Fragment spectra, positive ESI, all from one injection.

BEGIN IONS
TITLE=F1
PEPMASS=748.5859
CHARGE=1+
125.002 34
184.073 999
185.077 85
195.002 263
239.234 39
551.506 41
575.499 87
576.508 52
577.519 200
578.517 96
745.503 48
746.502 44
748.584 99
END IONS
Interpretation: Lipid: PC 33:0 (C41H82NO8P, [M+H]+). Only the total of carbons and double bonds is known. Eluted at 588 s.
Annotated peaks: m/z 748.584 C41H83NO8P+ (precursor); m/z 576.508 C33H71NO4P+ (loss of C8H12O4); m/z 184.073 C5H15NO4P+

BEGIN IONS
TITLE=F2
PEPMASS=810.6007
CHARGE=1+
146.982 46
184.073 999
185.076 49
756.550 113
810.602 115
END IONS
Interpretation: Ion C46H85NO8P+, likely [M+H]+ of C46H84NO8P; structure open. Class: Glycerophospholipids. Eluted at 542 s.
Annotated peaks: m/z 810.602 C46H85NO8P+ (precursor); m/z 756.550 C42H79NO8P+ (loss of C4H6); m/z 184.073 C5H15NO4P+

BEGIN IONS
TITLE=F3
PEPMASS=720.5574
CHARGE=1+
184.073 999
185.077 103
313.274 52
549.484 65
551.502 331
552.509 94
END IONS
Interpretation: Fragments are those of a phosphatidylcholine. Mass fits PC 31:0, C39H78NO8P, as [M+H]+. Only the total of carbons and double bonds is known. Eluted at 489 s.
Annotated peaks: m/z 552.509 C38H66NO+ (loss of CH13O7P); m/z 551.502 C35H67O4+ (loss of C4H12NO4P); m/z 549.484 C35H65O4+ (loss of C4H14NO4P); m/z 313.274 C19H37O3+; m/z 184.073 C5H15NO4P+

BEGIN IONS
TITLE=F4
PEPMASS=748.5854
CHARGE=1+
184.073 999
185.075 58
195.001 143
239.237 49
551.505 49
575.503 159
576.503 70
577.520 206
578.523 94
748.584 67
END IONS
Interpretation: Lipid: PC 33:0 (C41H82NO8P, [M+H]+). Only the total of carbons and double bonds is known. Eluted at 556 s.
Annotated peaks: m/z 748.584 C41H83NO8P+ (precursor); m/z 239.237 C16H31O+; m/z 184.073 C5H15NO4P+

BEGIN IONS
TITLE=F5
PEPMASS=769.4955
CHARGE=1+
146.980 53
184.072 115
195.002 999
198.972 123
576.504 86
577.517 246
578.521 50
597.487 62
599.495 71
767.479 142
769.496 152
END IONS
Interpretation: Ion C40H75NaO10P+, likely [M+Na]+ of C40H75O10P; structure open. Class: Glycerophospholipids. Eluted at 507 s.
Annotated peaks: m/z 769.496 C40H75NaO10P+ (precursor); m/z 195.002 C3H9NaO6P+; m/z 146.980 C2H5NaO4P+

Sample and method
Acquired on: maXis
Study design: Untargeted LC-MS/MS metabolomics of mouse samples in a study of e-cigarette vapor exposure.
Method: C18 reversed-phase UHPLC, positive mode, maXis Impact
Run type: blank
Data set: SEED - - E-cig
